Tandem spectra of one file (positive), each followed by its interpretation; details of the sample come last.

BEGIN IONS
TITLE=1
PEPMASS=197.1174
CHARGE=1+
69.0339 11 C4H5O+
71.0495 18 C4H7O+
72.9375 9
83.0493 33 C5H7O+
91.0541 46 C7H7+
107.0852 8 C8H11+ loss of C3H6O3
109.0648 11 C7H9O+ loss of C4H8O2
109.1013 20 C8H13+ loss of C3H4O3
113.0598 100 C6H9O2+ loss of C5H8O
113.9638 40
131.9744 24
133.1013 11 C10H13+ loss of CH2O2 + H2O
137.0960 69 C9H13O+ loss of C2H4O2
141.0544 20 C7H9O3+ loss of C4H8
151.1122 11 C10H15O+ loss of CH2O2
161.0960 7 C11H13O+ loss of 2 H2O
179.1069 46 C11H15O2+ loss of H2O
197.1167 69 C11H17O3+ precursor
END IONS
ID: The ion is C11H17O3+. RT = 2.9 min

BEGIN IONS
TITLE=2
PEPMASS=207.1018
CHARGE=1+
69.0703 4 C5H9+
79.0544 3
84.9597 29
97.0648 4
106.0728 4
119.0859 5 C9H11+ loss of C3H4O3
123.0441 84 C7H7O2+ loss of C5H8O
125.9853 3
143.9969 7
147.0441 3
147.1166 4
149.0601 5 C9H9O2+ loss of C3H6O
161.0594 34 C10H9O2+ loss of C2H6O
189.0909 100 C12H13O2+ loss of H2O
207.1013 21 C12H15O3+ precursor
END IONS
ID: The ion is C12H15O3+. RT = 3.3 min

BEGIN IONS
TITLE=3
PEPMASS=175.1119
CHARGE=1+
55.0545 3 C4H7+
67.0547 4 C5H7+
79.0544 3 C6H7+ loss of C6H8O
81.0702 3 C6H9+ loss of C6H6O
91.0542 10 C7H7+ loss of C5H8O
93.0697 2 C7H9+ loss of C5H6O
105.0700 11 C8H9+ loss of C4H6O
119.0855 21 C9H11+ loss of C3H4O
129.0701 5 C10H9+ loss of C2H6O
131.0853 10 C10H11+ loss of C2H4O
132.1085 3
133.1011 13 C10H13+ loss of C2H2O
147.1167 12 C11H15+ loss of CO
151.9388 3
157.1014 33 C12H13+ loss of H2O
175.1116 100 C12H15O+ precursor
END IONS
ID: The ion is C12H15O+. RT = 3.4 min

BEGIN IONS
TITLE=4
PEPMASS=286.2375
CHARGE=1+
64.8822 3
70.0657 3 C4H8N+
71.8859 3
162.9922 4
250.2170 6 C16H28NO+ loss of 2 H2O
268.2267 47 C16H30NO2+ loss of H2O
286.2378 100 C16H32NO3+ precursor
END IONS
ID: Ion C16H32NO3+, likely [M+H]+ of C16H31NO3; structure open. RT = 3.4 min.
Candidates for C16H31NO3 [M+H]+, with the chance of each: CC1NC(CCCCCCCCCC(=O)O)CCC1O (in silico) (14%); not listed (86%)

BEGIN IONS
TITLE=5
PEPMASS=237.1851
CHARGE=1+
55.0545 6 C4H7+
69.0701 7 C5H9+
72.9252 6
81.0700 26 C6H9+
83.0859 10 C6H11+
95.0856 100 C7H11+
107.0852 7 C8H11+
109.1013 83 C8H13+
121.1014 44 C9H13+
123.1167 24 C9H15+
135.1169 8 C10H15+
137.1324 10 C10H17+
177.1275 8 C12H17O+ loss of C3H8O
177.1639 13 C13H21+ loss of C2H4O2
194.0410 10
206.1982 6
219.1746 6 C15H23O+ loss of H2O
237.1844 39 C15H25O2+ precursor
END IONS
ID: The ion is C15H25O2+. RT = 3.4 min

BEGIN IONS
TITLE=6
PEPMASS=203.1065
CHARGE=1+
60.9766 1
74.9761 1
93.0698 2 C7H9+
105.0703 2 C8H9+ loss of C5H6O2
123.0439 10 C7H7O2+ loss of C6H8
133.1011 2 C10H13+ loss of C3H2O2
149.0596 3 C9H9O2+ loss of C4H6
161.0595 24 C10H9O2+ loss of C3H6
162.0674 2
175.0750 7 C11H11O2+ loss of C2H4
185.1299 2
203.1065 100 C13H15O2+ precursor
END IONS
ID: The ion is C13H15O2+. RT = 3.7 min

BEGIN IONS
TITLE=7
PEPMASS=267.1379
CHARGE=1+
107.0492 100 C7H7O+
121.0650 4
133.0647 30 C9H9O+
147.0804 23 C10H11O+
159.0807 18 C11H11O+
162.1722 3
173.1304 3
181.8138 3
189.1280 4
197.9451 3
243.1328 3
267.1375 18 C18H19O2+ precursor
END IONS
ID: The ion is C18H19O2+. RT = 3.7 min

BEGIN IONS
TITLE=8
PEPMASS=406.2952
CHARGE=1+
68.9964 2
81.0700 3 C6H9+
135.1170 2
145.1014 2
147.1161 3 C11H15+
157.1013 4 C12H13+
159.1165 3 C12H15+
177.1279 2
185.1329 3 C14H17+
202.8633 2
353.2449 3
388.2849 45 C24H38NO3+ loss of H2O
389.2881 7
406.2954 100 C24H40NO4+ precursor
END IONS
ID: Ion C24H40NO4+, likely [M+H]+ of C24H39NO4; structure open. RT = 3.9 min.
Candidates for C24H39NO4 [M+H]+, with the chance of each: CC(CCC(=O)O)C1CCC2C3NC(=O)CC4CC(O)CCC4(C)C3CCC12C (14%); CC(CCC(=O)O)C1CCC2C3C(=NO)CC4CC(O)CCC4(C)C3CCC12C (10%); CC(CCC(=O)O)C1CCC2C3CCC4CC(O)CCC4(C)C3CC(=O)NC12C (4%); not listed (72%)

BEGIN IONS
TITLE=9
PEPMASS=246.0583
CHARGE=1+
67.9942 2
79.0015 2
109.8466 2
109.9396 2
131.0856 3 C10H11+
159.0805 3 C11H11O+ loss of C2HNOS
166.0311 2
172.0759 2 C11H10NO+ loss of C2H2OS
176.0524 3 C10H10NS+ loss of C3H2O2
203.0531 2 C12H11OS+ loss of HNCO
204.0480 19 C11H10NOS+ loss of C2H2O
212.0707 20 C13H10NO2+ loss of H2S
213.0779 4 C13H11NO2+•
228.0479 34 C13H10NOS+ loss of H2O
229.0510 4
246.0582 100 C13H12NO2S+ precursor
END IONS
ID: Ion C13H12NO2S+, likely [M+H]+ of C13H11NO2S; structure open. RT = 3.9 min

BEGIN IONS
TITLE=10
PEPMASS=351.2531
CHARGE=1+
81.0700 44 C6H9+
93.0699 44 C7H9+
95.0856 39 C7H11+
105.0699 33 C8H9+
107.0856 50 C8H11+
109.1013 33 C8H13+
119.0854 30 C9H11+
121.1011 49 C9H13+
133.1012 51 C10H13+
135.1169 34 C10H15+
145.1012 40 C11H13+
147.1168 78 C11H15+
159.1169 44 C12H15+
279.2101 42 C21H27+ loss of H8O4
297.2209 92 C21H29O+ loss of 3 H2O
315.2318 100 C21H31O2+ loss of 2 H2O
333.2428 61 C21H33O3+ loss of H2O
351.2560 43 C21H35O4+ precursor
END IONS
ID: The ion is C21H35O4+. Class: Steroids and steroid derivatives. RT = 4.0 min

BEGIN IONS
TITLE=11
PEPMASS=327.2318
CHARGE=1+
81.0702 8 C6H9+
107.0858 8 C8H11+
121.1013 7 C9H13+
143.0858 7 C11H11+
145.1013 9 C11H13+
147.1169 9 C11H15+
157.1014 8 C12H13+
159.1171 17 C12H15+
161.1327 10 C12H17+
171.1166 8 C13H15+
173.1329 11 C13H17+
185.1328 8 C14H17+
199.1482 8 C15H19+
202.0840 28
253.1951 59 C19H25+ loss of C3H6O2
254.1995 10
309.2197 8
327.2325 100 C22H31O2+ precursor
END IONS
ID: The ion is C22H31O2+. Class: Steroids and steroid derivatives. RT = 4.0 min

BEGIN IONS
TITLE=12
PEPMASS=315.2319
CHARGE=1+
81.0702 10 C6H9+
93.0699 13 C7H9+
95.0856 11 C7H11+
105.0698 9 C8H9+
107.0856 14 C8H11+
109.1012 8 C8H13+
121.1013 7 C9H13+
133.1008 10 C10H13+
135.1167 11 C10H15+
145.1015 13 C11H13+
147.1164 13 C11H15+
159.1174 14 C12H15+
173.1322 7 C13H17+
253.1943 7 C19H25+ loss of C2H6O2
255.2119 13 C19H27+ loss of C2H4O2
279.2098 12 C21H27+ loss of 2 H2O
297.2211 25 C21H29O+ loss of H2O
315.2318 100 C21H31O2+ precursor
END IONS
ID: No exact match. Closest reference: 9-acetyl-17-hydroxy-10,14-dimethyl-20-oxahexacyclo[11.9.0.0<2,10>.0<4,9>.0<14, 19>.0<19,21>]docosane, CC(=O)C12CCCCC1CC1C3CC4OC45CC(O)CCC5(C)C3CCC12C ([M+H-H2O]+ 369.2788), shifted by -54.0470 (-C4H6). Ion formula C21H31O2+. The link is tentative. RT = 4.3 min

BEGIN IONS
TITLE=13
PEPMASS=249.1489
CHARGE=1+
81.0702 7 C6H9+
93.0700 7 C7H9+
95.0857 6 C7H11+
107.0855 3
121.1012 21 C9H13+
123.0441 100 C7H7O2+
124.0477 3
135.1169 8 C10H15+
137.0966 3
149.0598 40 C9H9O2+
163.0756 29 C10H11O2+ loss of C5H10O
249.1477 19 C15H21O3+ precursor
END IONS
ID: The ion is C15H21O3+. RT = 4.4 min

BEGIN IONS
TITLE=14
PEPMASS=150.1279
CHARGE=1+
55.0548 1 C4H7+ loss of C6H9N
67.0546 1 C5H7+ loss of C5H9N
69.0702 2 C5H9+ loss of C5H7N
79.0544 1 C6H7+ loss of C4H9N
81.0702 7 C6H9+ loss of C4H7N
93.0700 10 C7H9+ loss of C3H7N
94.0731 1
95.0858 1 C7H11+ loss of C3H5N
105.0701 1 C8H9+ loss of C2H7N
107.0732 1 C7H9N+•
107.0855 8 C8H11+ loss of C2H5N
108.0888 2
121.0649 1
121.0883 2 C8H11N+•
121.1013 5 C9H13+ loss of CH3N
122.1049 1
135.1043 1 C9H13N+•
150.1277 100 C10H16N+ precursor
END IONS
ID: The ion is C10H16N+. RT = 4.4 min

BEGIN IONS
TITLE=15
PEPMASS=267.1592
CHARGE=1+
67.0546 5 C5H7+
69.0704 5 C5H9+
83.0857 6 C6H11+
121.1006 5 C9H13+
123.0442 100 C7H7O2+
137.0965 14 C9H13O+
149.0600 20 C9H9O2+
149.0959 4 C10H13O+
151.1123 4 C10H15O+
157.0610 5
161.0603 3
163.0749 26 C10H11O2+
213.1637 4
221.1547 4
249.1490 46 C15H21O3+ loss of H2O
249.1853 16
END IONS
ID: The ion is C15H23O4+. RT = 4.4 min

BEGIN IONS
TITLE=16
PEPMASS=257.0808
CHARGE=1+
103.0542 5 C8H7+
131.0492 37 C9H7O+
140.0683 7
153.0184 52 C7H5O4+
154.0219 2
173.0598 3 C11H9O2+ loss of C4H4O2
257.0809 100 C15H13O4+ precursor
END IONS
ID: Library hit: Pinocembrin; C15H12O4; [M+H]+; Oc1cc(O)cc2c1C(=O)CC(c1ccccc1)O2. A positional isomer or stereoisomer could give the same spectrum. Compound class: Flavonoids. RT = 5.0 min

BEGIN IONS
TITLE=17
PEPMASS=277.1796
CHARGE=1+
67.0547 5 C5H7+
79.0545 3
81.0702 4
93.0701 5 C7H9+
95.0856 4 C7H11+
107.0858 4 C8H11+
121.1013 13 C9H13+
123.0441 100 C7H7O2+
124.0476 4
135.1167 6 C10H15+
149.0597 6 C9H9O2+
149.1328 3
163.0752 14 C10H11O2+
277.1799 18 C17H25O3+ precursor
END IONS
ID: The ion is C17H25O3+. RT = 5.1 min

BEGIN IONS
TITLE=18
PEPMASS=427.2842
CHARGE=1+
75.0265 45
81.0701 8 C6H9+
92.0529 15
95.0856 17 C7H11+
105.0704 9 C8H9+
109.1010 8 C8H13+
145.1012 9 C11H13+
157.1015 8 C12H13+
161.1328 8 C12H17+
173.0962 100 C12H13O+
174.0978 8
187.1120 15 C13H15O+
191.1069 52 C12H15O2+
209.1328 7 C16H17+
319.2429 18 C24H31+
337.2520 17 C24H33O+ loss of C3H6O3
409.2712 7
427.2836 20 C27H39O4+ precursor
END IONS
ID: The ion is C27H39O4+. Class: Steroids and steroid derivatives. RT = 5.1 min

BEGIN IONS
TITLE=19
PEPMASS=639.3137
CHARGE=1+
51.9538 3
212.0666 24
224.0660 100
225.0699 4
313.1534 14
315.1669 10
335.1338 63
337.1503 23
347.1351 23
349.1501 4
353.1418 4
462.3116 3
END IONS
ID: No annotation. RT = 5.1 min

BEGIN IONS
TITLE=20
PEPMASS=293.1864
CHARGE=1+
83.0857 4
108.0809 34 C7H10N+
126.0913 5 C7H12NO+
150.0915 12 C9H12NO+
168.1021 100 C9H14NO2+
169.1061 4
275.1758 4
293.1844 4 C16H25N2O3+ precursor
END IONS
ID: The ion is C16H25N2O3+. RT = 5.1 min

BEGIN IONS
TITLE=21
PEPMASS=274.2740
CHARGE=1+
57.0703 1 C4H9+
70.0654 2
88.0761 7
102.0914 2
105.0696 2
106.0862 5
107.0489 1
107.0854 1 C8H11+
121.1011 1 C9H13+
133.1013 3
147.1172 2
150.0918 4
161.1331 2
175.1487 1
215.1789 1
255.2513 1
256.2645 6 C16H34NO+ loss of H2O
274.2740 100 C16H36NO2+ precursor
END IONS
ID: The ion is C16H36NO2+. RT = 5.2 min

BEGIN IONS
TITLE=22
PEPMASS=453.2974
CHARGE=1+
77.0857 3
84.1153 3
128.9430 4
139.9320 4
175.8291 4
209.8264 4
413.2668 21 C24H38NaO4+ loss of C3H4
453.2977 100 C27H42NaO4+ precursor
END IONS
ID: The ion is C27H42NaO4+. This ion alone may not settle the call. RT = 5.2 min

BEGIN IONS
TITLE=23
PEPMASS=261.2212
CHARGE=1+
81.0699 41 C6H9+
93.0699 26 C7H9+
95.0857 15 C7H11+
105.0699 33 C8H9+
107.0857 28 C8H11+
119.0856 45 C9H11+
121.1009 49 C9H13+
131.0857 12 C10H11+
133.1012 37 C10H13+
135.1169 33 C10H15+
145.1015 26 C11H13+
147.1168 41 C11H15+
159.1171 22 C12H15+
160.1250 10 C12H16+•
161.1324 32 C12H17+
201.1641 29 C15H21+ loss of C3H8O
243.2110 27 C18H27+ loss of H2O
261.2199 100 C18H29O+ precursor
END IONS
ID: The ion is C18H29O+. RT = 5.3 min

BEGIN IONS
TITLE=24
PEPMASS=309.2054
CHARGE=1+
81.0700 7 C6H9+
95.0855 8 C7H11+
105.0699 8 C8H9+
107.0851 7 C8H11+
109.1012 14 C8H13+
123.0442 100 C7H7O2+
145.1012 64 C11H13+
147.1167 8 C11H15+
149.1327 28 C11H17+
159.1172 7 C12H15+
161.1328 8 C12H17+
199.1486 15 C15H19+
201.1646 17 C15H21+
213.1637 8 C16H21+ loss of C2H8O4
215.1802 17 C16H23+ loss of C2H6O4
227.1796 7 C17H23+ loss of CH6O4
291.1967 28 C18H27O3+ loss of H2O
309.2025 5
END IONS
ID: Tentative composition C18H29O4+. This ion alone may not settle the call. RT = 5.4 min

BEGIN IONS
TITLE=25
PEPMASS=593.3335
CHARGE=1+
180.1019 55 C10H14NO2+
181.1056 4
301.1543 100 C17H21N2O3+
302.1573 12
END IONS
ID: The ion is C33H45N4O6+. Class: Tetrapyrroles and derivatives. RT = 6.6 min

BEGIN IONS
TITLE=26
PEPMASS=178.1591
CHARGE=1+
58.0655 3 C3H8N+
88.0216 1
91.0542 1 C7H7+ loss of C5H13N
95.0854 2 C7H11+ loss of C5H9N
102.9480 1
107.0857 1 C8H11+ loss of C4H9N
119.0493 5
120.0806 1 C8H10N+ loss of C4H10
121.0891 1 C8H11N+•
121.1007 1 C9H13+ loss of C3H7N
132.9588 1
134.0961 5 C9H12N+ loss of C3H8
135.1172 1 C10H15+ loss of C2H5N
140.9515 1
149.1198 1 C10H15N+•
155.9745 5
161.1323 1 C12H17+ loss of NH3
178.1590 100 C12H20N+ precursor
END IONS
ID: The ion is C12H20N+. RT = 7.9 min

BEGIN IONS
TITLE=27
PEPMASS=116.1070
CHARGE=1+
57.0703 5 C4H9+ loss of C2H5NO
60.0448 17 C2H6NO+ loss of C4H8
74.0967 86 C4H12N+ loss of C2H2O
74.9378 15
88.0756 5 C4H10NO+ loss of C2H4
92.9481 6
116.1070 100 C6H14NO+ precursor
END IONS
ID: The ion is C6H14NO+. Class: Carboxylic acids and derivatives. RT = 9.2 min

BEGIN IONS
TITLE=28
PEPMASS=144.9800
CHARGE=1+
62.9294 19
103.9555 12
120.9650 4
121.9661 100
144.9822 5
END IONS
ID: Unknown. RT = 9.8 min

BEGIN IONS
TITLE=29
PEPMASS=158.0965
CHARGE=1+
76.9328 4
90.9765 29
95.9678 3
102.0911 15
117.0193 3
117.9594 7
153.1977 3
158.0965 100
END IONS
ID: Unassigned. RT = 10.7 min

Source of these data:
Species: Rattus norvegicus
MS platform: Q Exactive
Extract: 50% MeOH
Setting: site NY
Material: cecum
Method: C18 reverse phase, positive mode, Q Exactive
Project: CMI - SEED - Cecum Metabolomics
MassIVE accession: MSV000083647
